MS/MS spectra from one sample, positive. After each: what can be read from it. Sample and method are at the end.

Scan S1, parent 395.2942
Strong at m/z 377.284 [C27H37O+ (H2O lost)], 395.294 [C27H39O2+ precursor].
Medium at m/z 81.070 [C6H9+], 95.086 [C7H11+], 107.086 [C8H11+], 109.101 [C8H13+], 143.085 [C11H11+], 145.101 [C11H13+], 157.101 [C12H13+], 159.117 [C12H15+], 171.117 [C13H15+], 209.133 [C16H17+ (C11H22O2 lost)], 223.149 [C17H19+ (C10H20O2 lost)], 251.179 [C19H23+ (C8H16O2 lost)].
Annotation: Ion formula C27H39O2+; adduct and structure open. Class: Steroids and steroid derivatives. tR 3.4 min.

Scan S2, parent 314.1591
Strong at m/z 83.086 [C6H11+], 126.091 [C7H12NO+ (C8H12O5 lost)].
Medium at m/z 55.055 [C4H7+], 196.133 [C11H18NO2+ (C4H6O4 lost)], 236.128 [C13H18NO3+ (C2H6O3 lost)], 250.144 [C14H20NO3+ (CH2O2 + H2O lost)], 278.138 [C15H20NO4+ (2 H2O lost)], 296.150 [C15H22NO5+ (H2O lost)], 314.159 [C15H24NO6+ precursor].
Weak at m/z 101.023, 127.095, 145.101, 173.096, 208.133.
Annotation: Ion formula C15H24NO6+; adduct and structure open. Class: Carboxylic acids and derivatives. tR 3.3 min.

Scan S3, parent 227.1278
Strong at m/z 111.044 [C6H7O2+ (C6H12O2 lost)], 135.117 [C10H15+ (C2H4O4 lost)], 145.101 [C11H13+ (CH6O4 lost)], 153.127 [C10H17O+ (C2H2O3 lost)], 163.112 [C11H15O+ (CH2O2 + H2O lost)], 181.122 [C11H17O2+ (CH2O2 lost)].
Medium at m/z 67.055 [C5H7+ (C7H12O4 lost)], 81.070 [C6H9+ (C6H10O4 lost)], 83.049 [C5H7O+ (C7H12O3 lost)], 91.054 [C7H7+ (C5H12O4 lost)], 93.070 [C7H9+ (C5H10O4 lost)], 109.101 [C8H13+ (C4H6O4 lost)], 111.081 [C7H11O+ (C5H8O3 lost)], 191.107 [C12H15O2+ (2 H2O lost)].
Annotation: Likely formula C12H18O4 ([M+H]+, ion C12H19O4+). tR 3.5 min.

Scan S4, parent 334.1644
Strong at m/z 107.049 [C7H7O+], 133.065 [C9H9O+], 281.117 [C18H17O3+ (2 H2O + NH3 lost)].
Medium at m/z 145.065 [C10H9O+ (C8H15NO4 lost)], 161.060 [C10H9O2+ (C8H15NO3 lost)], 187.075 [C12H11O2+ (C6H13NO3 lost)], 205.086 [C12H13O3+ (C6H11NO2 lost)], 239.107 [C16H15O2+ (C2H9NO3 lost)], 263.107 [C18H15O2+ (H9NO3 lost)], 282.120.
Weak at m/z 134.068, 159.080, 179.071, 316.192.
Annotation: Likely formula C18H20O5 ([M+NH4]+, ion C18H24NO5+). tR 3.3 min.

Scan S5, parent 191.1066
Strong at m/z 145.101 [C11H13+ (CH2O2 lost)], 155.086 [C12H11+ (2 H2O lost)], 173.096 [C12H13O+ (H2O lost)], 191.107 [C12H15O2+ precursor].
Medium at m/z 67.055 [C5H7+ (C7H8O2 lost)], 91.054 [C7H7+ (C5H8O2 lost)], 95.049 [C6H7O+ (C6H8O lost)], 105.070 [C8H9+ (C4H6O2 lost)], 107.049 [C7H7O+ (C5H8O lost)], 117.070 [C9H9+ (C3H6O2 lost)], 131.086 [C10H11+ (C2H4O2 lost)], 145.065 [C10H9O+ (C2H6O lost)], 147.080 [C10H11O+ (C2H4O lost)], 163.112 [C11H15O+ (CO lost)].
Annotation: Ion formula C12H15O2+; adduct and structure open. tR 3.2 min.
Possible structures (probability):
  CCC=Cc1oc(O)c2c1CCC=C2 as [M+H]+: 9%
  O=C1CC2CCC(=O)C2CC=CCCO1 as [M+H-H2O]+: 5%
  O=C(O)CCCCCCC1=CC=CC1=O as [M+H-H2O]+ (in silico): 4%
  other: 82%

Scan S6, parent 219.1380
Strong at m/z 159.117 [C12H15+ (C2H4O2 lost)], 173.132 [C13H17+ (CH2O2 lost)], 201.128 [C14H17O+ (H2O lost)], 219.138 [C14H19O2+ precursor].
Medium at m/z 81.070 [C6H9+ (C8H10O2 lost)], 105.070 [C8H9+ (C6H10O2 lost)], 117.070 [C9H9+ (C5H10O2 lost)], 131.085 [C10H11+ (C4H8O2 lost)], 135.081 [C9H11O+ (C5H8O lost)], 145.101 [C11H13+ (C3H6O2 lost)], 161.096 [C11H13O+ (C3H6O lost)], 177.092 [C11H13O2+ (C3H6 lost)], 183.117 [C14H15+ (2 H2O lost)], 191.143 [C13H19O+ (CO lost)].
Annotation: Ion formula C14H19O2+; adduct and structure open. tR 3.2 min.

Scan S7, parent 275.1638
Strong at m/z 275.164 [C17H23O3+ precursor].
Medium at m/z 83.049 [C5H7O+ (C12H16O2 lost)], 97.065 [C6H9O+ (C11H14O2 lost)], 105.070 [C8H9+ (C9H14O3 lost)], 131.086 [C10H11+ (C7H12O3 lost)], 133.101 [C10H13+ (C7H10O3 lost)], 145.101 [C11H13+ (C6H10O3 lost)], 147.117 [C11H15+ (C6H8O3 lost)], 171.117 [C13H15+ (C4H8O3 lost)], 211.149 [C16H19+ (CH2O2 + H2O lost)], 229.159 [C16H21O+ (CH2O2 lost)].
Weak at m/z 147.080 [C10H11O+ (C7H12O2 lost)], 173.096 [C12H13O+ (C5H10O2 lost)], 230.164.
Annotation: Ion formula C17H23O3+; adduct and structure open. tR 3.4 min.

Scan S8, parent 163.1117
Strong at m/z 163.112 [C11H15O+ precursor].
Medium at m/z 67.055 [C5H7+ (C6H8O lost)], 79.055 [C6H7+ (C5H8O lost)], 81.070 [C6H9+ (C5H6O lost)], 91.054 [C7H7+ (C4H8O lost)], 93.070 [C7H9+ (C4H6O lost)], 107.086 [C8H11+ (C3H4O lost)], 119.086 [C9H11+ (C2H4O lost)], 121.101 [C9H13+ (C2H2O lost)], 131.049, 135.081 [C9H11O+ (C2H4 lost)], 135.117 [C10H15+ (CO lost)], 139.982, 145.101 [C11H13+ (H2O lost)].
Annotation: Ion formula C11H15O+; adduct and structure open. tR 3.5 min.

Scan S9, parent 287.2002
Strong at m/z 149.060 [C9H9O2+ (C10H18 lost)], 151.075 [C9H11O2+ (C10H16 lost)], 241.195 [C18H25+ (CH2O2 lost)], 287.200 [C19H27O2+ precursor].
Medium at m/z 95.086 [C7H11+ (C12H16O2 lost)], 119.086 [C9H11+ (C10H16O2 lost)], 121.101 [C9H13+ (C10H14O2 lost)], 133.101 [C10H13+ (C9H14O2 lost)], 145.102 [C11H13+ (C8H14O2 lost)], 159.081 [C11H11O+ (C8H16O lost)], 159.117 [C12H15+ (C7H12O2 lost)], 185.133 [C14H17+ (C5H10O2 lost)], 241.159 [C17H21O+ (C2H6O lost)], 269.190 [C19H25O+ (H2O lost)].
Annotation: Ion formula C19H27O2+; adduct and structure open. tR 3.5 min.

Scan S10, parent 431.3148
Strong at m/z 81.070 [C6H9+], 107.086 [C8H11+], 109.101 [C8H13+], 145.101 [C11H13+], 251.180, 377.285 [C27H37O+ (3 H2O lost)], 395.295 [C27H39O2+ (2 H2O lost)], 413.305 [C27H41O3+ (H2O lost)], 431.319 [C27H43O4+ precursor].
Medium at m/z 95.086 [C7H11+], 119.086 [C9H11+], 141.091 [C8H13O2+], 159.117 [C12H15+], 281.226 [C21H29+ (C6H14O4 lost)].
Annotation: Ion formula C27H43O4+; adduct and structure open. Class: Steroids and steroid derivatives. tR 3.4 min.

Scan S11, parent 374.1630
Strong at m/z 241.122 [C16H17O2+ (CH11NO4S lost)], 259.133 [C16H19O3+ (CH9NO3S lost)], 321.116 [C17H21O4S+ (2 H2O + NH3 lost)], 339.126 [C17H23O5S+ (H2O + NH3 lost)].
Medium at m/z 145.065 [C10H9O+], 199.112 [C14H15O+ (C3H13NO5S lost)], 213.128 [C15H17O+ (C2H11NO5S lost)], 260.137, 277.143 [C16H21O4+ (CH7NO2S lost)], 293.120 [C16H21O3S+ (CH7NO3 lost)], 340.130, 357.137 [C17H25O6S+ (NH3 lost)], 374.162 [C17H28NO6S+ precursor].
Weak at m/z 223.113 [C16H15O+ (CH13NO5S lost)].
Annotation: Ion formula C17H28NO6S+; adduct and structure open. tR 3.5 min.

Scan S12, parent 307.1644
Strong at m/z 122.060 [C7H8NO+ (C9H15NO3 lost)], 138.091 [C8H12NO+ (C8H11NO3 lost)], 150.055 [C8H8NO2+ (C8H15NO2 lost)], 164.071 [C9H10NO2+ (C7H13NO2 lost)], 272.128 [C16H18NO3+ (H2O + NH3 lost)], 289.154 [C16H21N2O3+ (H2O lost)].
Medium at m/z 95.086 [C7H11+], 97.065 [C6H9O+], 108.045 [C6H6NO+ (C10H17NO3 lost)], 140.107 [C8H14NO+ (C8H9NO3 lost)], 230.118 [C14H16NO2+ (C2H7NO2 lost)], 244.133 [C15H18NO2+ (CH5NO2 lost)], 290.136, 307.161.
Annotation: Ion formula C16H23N2O4+; adduct and structure open. tR 3.5 min.

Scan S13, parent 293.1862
Strong at m/z 168.102 [C9H14NO2+ (C7H11NO lost)].
Medium at m/z 108.081 [C7H10N+ (C9H15NO3 lost)], 126.091 [C7H12NO+ (C9H13NO2 lost)], 150.091 [C9H12NO+ (C7H13NO2 lost)], 211.112 [C15H15O+ (CH10N2O2 lost)], 293.184 [C16H25N2O3+ precursor].
Weak at m/z 55.055, 83.086, 84.081 [C5H10N+], 169.106, 275.175 [C16H23N2O2+ (H2O lost)].
Annotation: Ion formula C16H25N2O3+; adduct and structure open. tR 3.1 min.

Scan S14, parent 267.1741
Strong at m/z 249.165 [C19H21+ (H2O lost)], 267.176 [C19H23O+ precursor].
Medium at m/z 207.118 [C16H15+ (C3H8O lost)], 209.134 [C16H17+ (C3H6O lost)], 211.113 [C15H15O+ (C4H8 lost)], 221.134 [C17H17+ (C2H6O lost)].
Weak at m/z 81.071 [C6H9+ (C13H14O lost)], 95.086 [C7H11+ (C12H12O lost)], 107.086 [C8H11+ (C11H12O lost)], 145.102 [C11H13+ (C8H10O lost)], 147.081 [C10H11O+ (C9H12 lost)], 179.086 [C14H11+ (C5H12O lost)], 219.118 [C17H15+ (C2H8O lost)], 234.141.
Annotation: Ion formula C19H23O+; adduct and structure open. tR 3.5 min.

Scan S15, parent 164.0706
Strong at m/z 136.076 [C8H10NO+ (CO lost)].
Medium at m/z 119.086, 147.117, 164.071 [C9H10NO2+ precursor].
Weak at m/z 79.054, 81.070, 91.054, 93.070 [C7H9+ (C2HNO2 lost)], 105.070, 107.086, 108.081, 121.101, 137.079, 140.070.
Annotation: Ion formula C9H10NO2+; adduct and structure open. tR 3.4 min.
Possible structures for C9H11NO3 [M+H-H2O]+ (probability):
  Tyrosine, NC(Cc1ccc(O)cc1)C(=O)O: 15%
  2-(2-imino-6-oxocyclohexylidene)propanoic acid, CC(C(=O)O)=C1C(=N)CCCC1=O: 5%
  CC(=O)c1c(CO)cnc(C)c1O: 4%
  3-Hydroxyphenylalanine, NC(Cc1cccc(O)c1)C(=O)O: 3%
  other: 73%

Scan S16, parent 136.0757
Strong at m/z 136.076 [C8H10NO+ precursor].
Medium at m/z 67.055 [C5H7+ (C3H3NO lost)], 81.070 [C6H9+ (C2HNO lost)], 91.054 [C7H7+ (CH3NO lost)], 93.070 [C7H9+ (HNCO lost)], 107.085, 108.081 [C7H10N+ (CO lost)].
Weak at m/z 53.039 [C4H5+ (C4H5NO lost)], 79.055 [C6H7+ (C2H3NO lost)], 81.034 [C5H5O+ (C3H5N lost)], 95.049 [C6H7O+ (C2H3N lost)], 95.085, 109.065 [C7H9O+ (HCN lost)], 126.055.
Annotation: Ion formula C8H10NO+; adduct and structure open. May be an in-source fragment of S15. tR 3.3 min.

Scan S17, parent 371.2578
Strong at m/z 95.086 [C7H11+], 353.249 [C24H33O2+ (H2O lost)], 371.258 [C24H35O3+ precursor].
Medium at m/z 107.085 [C8H11+], 123.080 [C8H11O+], 135.117 [C10H15+], 145.102 [C11H13+], 157.101 [C12H13+], 159.117 [C12H15+], 171.118 [C13H15+], 197.133 [C15H17+ (C9H18O3 lost)], 215.144 [C15H19O+ (C9H16O2 lost)], 335.237 [C24H31O+ (2 H2O lost)], 353.210.
Annotation: Ion formula C24H35O3+; adduct and structure open. Class: Steroids and steroid derivatives. tR 3.3 min.

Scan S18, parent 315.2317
Strong at m/z 147.117 [C11H15+ (C10H16O2 lost)], 297.221 [C21H29O+ (H2O lost)], 315.232 [C21H31O2+ precursor].
Medium at m/z 81.070 [C6H9+], 105.070 [C8H9+], 107.086 [C8H11+], 119.086 [C9H11+ (C12H20O2 lost)], 131.086 [C10H11+ (C11H20O2 lost)], 133.101 [C10H13+ (C11H18O2 lost)], 145.101 [C11H13+ (C10H18O2 lost)], 147.080 [C10H11O+ (C11H20O lost)], 159.117 [C12H15+ (C9H16O2 lost)], 269.190 [C19H25O+ (C2H6O lost)], 279.211 [C21H27+ (2 H2O lost)].
Annotation: Ion formula C21H31O2+; adduct and structure open. Class: Steroids and steroid derivatives. tR 3.5 min.
Possible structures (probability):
  Alfaxalone, CC(=O)C1CCC2C3CCC4CC(O)CCC4(C)C3C(=O)CC12C as [M+H-H2O]+: 30%
  16-Dehydropregnenolone, CC(=O)C1=CCC2C3CC=C4CC(O)CCC4(C)C3CCC12C as [M+H]+: 11%
  21-Hydroxypregnenolone, CC12CCC(O)CC1=CCC1C2CCC2(C)C(C(=O)CO)CCC12 as [M+H-H2O]+: 10%
  CC12CC(=O)C3C(CCC4CC(O)CCC43C)C1CCC2=CCO as [M+H-H2O]+: 6%
  3alpha,20alpha,21-Trihydroxy-5beta-pregnane-11-one, CC12CC(=O)C3C(CCC4CC(O)CCC43C)C1CCC2C(O)CO as [M+H-2H2O]+: 6%
  other: 37%

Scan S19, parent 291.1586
Strong at m/z 175.112 [C12H15O+ (C5H8O3 lost)], 227.143 [C16H19O+ (CH2O2 + H2O lost)], 291.159 [C17H23O4+ precursor].
Medium at m/z 81.070 [C6H9+], 93.070 [C7H9+ (C10H14O4 lost)], 95.086 [C7H11+ (C10H12O4 lost)], 105.070 [C8H9+ (C9H14O4 lost)], 119.085 [C9H11+ (C8H12O4 lost)], 131.086 [C10H11+ (C7H12O4 lost)], 135.081 [C9H11O+ (C8H12O3 lost)], 149.096 [C10H13O+ (C7H10O3 lost)], 166.086, 245.154 [C16H21O2+ (CH2O2 lost)], 273.186.
Annotation: Ion formula probably C17H23O4+. tR 3.5 min.

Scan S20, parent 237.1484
Strong at m/z 95.086 [C7H11+ (C7H10O3 lost)], 109.101 [C8H13+ (C6H8O3 lost)], 121.101 [C9H13+ (C5H8O3 lost)].
Medium at m/z 81.070 [C6H9+ (C8H12O3 lost)], 83.086 [C6H11+ (C8H10O3 lost)], 107.086 [C8H11+ (C6H10O3 lost)], 112.076, 123.117 [C9H15+ (C5H6O3 lost)], 135.117 [C10H15+ (C4H6O3 lost)], 137.133 [C10H17+ (C4H4O3 lost)], 177.127 [C12H17O+ (C2H4O2 lost)], 177.164, 219.139 [C14H19O2+ (H2O lost)], 237.145.
Annotation: Ion formula C14H21O3+; adduct and structure open. tR 3.2 min.

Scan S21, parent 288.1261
Strong at m/z 242.121 [C12H20NO2S+ (CH2O2 lost)], 288.126 [C13H22NO4S+ precursor].
Medium at m/z 87.026 [C4H7S+], 95.086 [C7H11+ (C6H11NO4S lost)], 107.085 [C8H11+ (C5H11NO4S lost)], 201.094 [C10H17O2S+ (C3H5NO2 lost)], 228.106 [C11H18NO2S+ (C2H4O2 lost)].
Weak at m/z 67.055, 114.037 [C5H8NS+ (C8H14O4 lost)], 132.012, 142.033, 182.101, 224.110, 243.125.
Annotation: Ion formula C13H22NO4S+; adduct and structure open. Class: Carboxylic acids and derivatives. tR 3.1 min.

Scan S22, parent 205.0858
Strong at m/z 145.065 [C10H9O+ (C2H4O2 lost)], 187.076 [C12H11O2+ (H2O lost)], 205.086 [C12H13O3+ precursor].
Medium at m/z 145.102, 159.081 [C11H11O+ (CH2O2 lost)].
Weak at m/z 117.070, 131.086, 146.068, 159.117, 175.076, 187.149.
Annotation: Ion formula C12H13O3+; adduct and structure open. tR 3.3 min.

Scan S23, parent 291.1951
Strong at m/z 273.185 [C18H25O2+ (H2O lost)], 291.194 [C18H27O3+ precursor].
Medium at m/z 67.055 [C5H7+], 79.055 [C6H7+], 81.070 [C6H9+], 91.054 [C7H7+], 93.070 [C7H9+ (C11H18O3 lost)], 95.049 [C6H7O+ (C12H20O2 lost)], 95.085 [C7H11+ (C11H16O3 lost)], 107.086 [C8H11+ (C10H16O3 lost)], 119.086 [C9H11+ (C9H16O3 lost)], 123.080 [C8H11O+ (C10H16O2 lost)], 145.101 [C11H13+ (C7H14O3 lost)], 161.096 [C11H13O+ (C7H14O2 lost)].
Annotation: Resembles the [M+H-2H2O]+ spectrum of FA 18:2;O3 (m/z 293.2111); the precursor differs by -H2. Ion formula C18H27O3+. The scaffold is a hypothesis. tR 3.4 min.

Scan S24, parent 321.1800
Strong at m/z 126.091 [C7H12NO+ (C10H13NO3 lost)], 196.097 [C10H14NO3+ (C7H11NO lost)], 321.181 [C17H25N2O4+ precursor].
Medium at m/z 55.055 [C4H7+], 83.086 [C6H11+], 178.086 [C10H12NO2+ (C7H13NO2 lost)], 197.100.
Weak at m/z 108.081, 136.076, 150.092, 180.102, 261.159, 276.160, 303.169 [C17H23N2O3+ (H2O lost)].
Annotation: Ion formula probably C17H25N2O4+. tR 3.1 min.

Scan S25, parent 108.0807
Strong at m/z 108.081 [C7H10N+ precursor].
Medium at m/z 67.055 [C5H7+ (C2H3N lost)], 79.054 [C6H7+ (CH3N lost)], 81.070 [C6H9+ (HCN lost)], 91.054 [C7H7+ (NH3 lost)], 93.057 [C6H7N+•].
Weak at m/z 53.039 [C4H5+ (C3H5N lost)], 55.055 [C4H7+ (C3H3N lost)], 65.039 [C5H5+ (C2H5N lost)], 80.050 [C5H6N+ (C2H4 lost)], 81.034, 86.007, 95.049, 105.070.
Annotation: Ion formula C7H10N+; adduct and structure open. tR 3.4 min.

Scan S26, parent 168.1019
Strong at m/z 108.081 [C7H10N+ (C2H4O2 lost)].
Medium at m/z 84.960, 150.091 [C9H12NO+ (H2O lost)], 168.102 [C9H14NO2+ precursor].
Weak at m/z 102.970, 109.084.
Annotation: Likely formula C9H13NO2 ([M+H]+, ion C9H14NO2+). tR 3.4 min.

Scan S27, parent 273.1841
Strong at m/z 273.185 [C18H25O2+ precursor].
Medium at m/z 95.086 [C7H11+ (C11H14O2 lost)], 105.070 [C8H9+ (C10H16O2 lost)], 121.101 [C9H13+ (C9H12O2 lost)], 131.086 [C10H11+ (C8H14O2 lost)], 143.085 [C11H11+ (C7H14O2 lost)], 145.102 [C11H13+ (C7H12O2 lost)], 147.081 [C10H11O+ (C8H14O lost)], 147.117 [C11H15+ (C7H10O2 lost)], 157.101 [C12H13+ (C6H12O2 lost)], 171.117 [C13H15+ (C5H10O2 lost)], 227.144 [C16H19O+ (C2H6O lost)], 227.180 [C17H23+ (CH2O2 lost)], 255.210.
Annotation: Ion formula C18H25O2+; adduct and structure open. May be an in-source fragment of S23. tR 3.4 min.

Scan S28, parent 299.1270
Strong at m/z 107.049 [C7H7O+ (C11H12O3 lost)], 133.065 [C9H9O+ (C9H10O3 lost)], 187.075 [C12H11O2+ (C6H8O2 lost)], 263.107 [C18H15O2+ (2 H2O lost)], 281.117 [C18H17O3+ (H2O lost)].
Medium at m/z 145.065 [C10H9O+ (C8H10O3 lost)], 161.060 [C10H9O2+ (C8H10O2 lost)], 179.070 [C10H11O3+ (C8H8O lost)], 205.086 [C12H13O3+ (C6H6O lost)], 235.112 [C17H15O+ (CH2O2 + H2O lost)], 239.107 [C16H15O2+ (C2H4O2 lost)], 253.195, 264.110, 282.121.
Annotation: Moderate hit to Enterolactone, C(c1cccc(O)c1)C1COC(=O)C1Cc1cccc(O)c1; C18H18O4 as [M+H]+. The formula is firmer than the structure. Class: Lignans, neolignans and related compounds > Furanoid lignans. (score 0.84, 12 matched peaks). tR 3.3 min.

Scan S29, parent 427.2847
Strong at m/z 251.180 [C19H23+ (C8H16O4 lost)], 409.274 [C27H37O3+ (H2O lost)], 427.284 [C27H39O4+ precursor].
Medium at m/z 81.070 [C6H9+], 95.086 [C7H11+], 109.101 [C8H13+], 113.096 [C7H13O+], 145.102 [C11H13+], 157.101 [C12H13+], 159.117 [C12H15+], 195.117 [C15H15+], 209.133 [C16H17+], 363.269 [C26H35O+ (CH2O2 + H2O lost)], 381.279 [C26H37O2+ (CH2O2 lost)].
Annotation: Ion formula C27H39O4+; adduct and structure open. Class: Steroids and steroid derivatives. tR 3.5 min.

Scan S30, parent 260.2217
Strong at m/z 224.201 [C14H26NO+ (2 H2O lost)], 242.212 [C14H28NO2+ (H2O lost)], 260.222 [C14H30NO3+ precursor].
Medium at m/z 83.086 [C6H11+ (C8H19NO3 lost)], 95.086 [C7H11+ (C7H19NO3 lost)], 119.085 [C9H11+ (C5H19NO3 lost)], 133.101 [C10H13+ (C4H17NO3 lost)], 135.081 [C9H11O+ (C5H19NO2 lost)], 147.117 [C11H15+ (C3H15NO3 lost)], 159.117, 215.144, 215.180, 241.123, 242.125.
Annotation: Likely formula C14H29NO3 ([M+H]+, ion C14H30NO3+). Class: Fatty Acyls. tR 3.5 min.

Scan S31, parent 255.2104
Strong at m/z 255.211 [C19H27+ precursor].
Medium at m/z 81.070 [C6H9+ (C13H18 lost)], 95.086 [C7H11+ (C12H16 lost)], 105.070 [C8H9+ (C11H18 lost)], 107.086 [C8H11+ (C11H16 lost)], 121.101 [C9H13+ (C10H14 lost)], 133.101 [C10H13+ (C9H14 lost)], 135.117 [C10H15+ (C9H12 lost)], 145.101 [C11H13+ (C8H14 lost)], 147.117 [C11H15+ (C8H12 lost)], 159.117 [C12H15+ (C7H12 lost)], 173.133 [C13H17+ (C6H10 lost)], 185.133 [C14H17+ (C5H10 lost)], 199.148 [C15H19+ (C4H8 lost)].
Annotation: Ion formula C19H27+; adduct and structure open. Class: Steroids and steroid derivatives. tR 3.5 min.

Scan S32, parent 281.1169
Strong at m/z 107.049 [C7H7O+ (C11H10O2 lost)], 187.075 [C12H11O2+ (C6H6O lost)], 263.106 [C18H15O2+ (H2O lost)], 281.117 [C18H17O3+ precursor].
Medium at m/z 133.065 [C9H9O+ (C9H8O2 lost)], 145.065 [C10H9O+ (C8H8O2 lost)], 161.060 [C10H9O2+ (C8H8O lost)], 239.107 [C16H15O2+ (C2H2O lost)].
Weak at m/z 108.052, 159.081 [C11H11O+ (C7H6O2 lost)], 175.075, 221.096, 235.112, 264.110.
Annotation: Ion formula C18H17O3+; adduct and structure open. tR 3.2 min.

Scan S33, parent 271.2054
Strong at m/z 253.195 [C19H25+ (H2O lost)], 271.205 [C19H27O+ precursor].
Medium at m/z 81.070 [C6H9+ (C13H18O lost)], 93.070 [C7H9+ (C12H18O lost)], 95.085 [C7H11+ (C12H16O lost)], 107.086 [C8H11+ (C11H16O lost)], 145.101 [C11H13+ (C8H14O lost)], 147.117 [C11H15+ (C8H12O lost)], 159.117 [C12H15+ (C7H12O lost)], 161.132 [C12H17+ (C7H10O lost)], 197.133 [C15H17+ (C4H10O lost)], 211.148 [C16H19+ (C3H8O lost)], 213.164 [C16H21+ (C3H6O lost)], 225.164 [C17H21+ (C2H6O lost)].
Annotation: Ion formula C19H27O+; adduct and structure open. Class: Steroids and steroid derivatives. tR 3.5 min.
Possible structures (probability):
  Dehydroepiandrosterone, CC12CCC3C(CC=C4CC(O)CCC43C)C1CCC2=O as [M+H-H2O]+: 30%
  CC12CCCC=C1CCC1C2=CCC2(C)C(=O)CCC12 as [M+H]+: 7%
  CC12CCC3C(C(O)C=C4CCCCC43C)C1CCC2=O as [M+H-H2O]+: 5%
  CC12CCC3C(CC=C4CCCC(O)C43C)C1CCC2=O as [M+H-H2O]+: 4%
  CC12CCC3C(CC=C4CCC(O)CC43C)C1CCC2=O as [M+H-H2O]+: 3%
  other: 51%

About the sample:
Organism or sample type: Rattus norvegicus
Acquired on: Q Exactive
Preparation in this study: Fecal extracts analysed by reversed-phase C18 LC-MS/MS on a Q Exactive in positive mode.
Material: feces
Setting: chronic disruption of rhythms
Treatment: prebiotic diet
Title: ONR Primary - Rat - fecal
Repository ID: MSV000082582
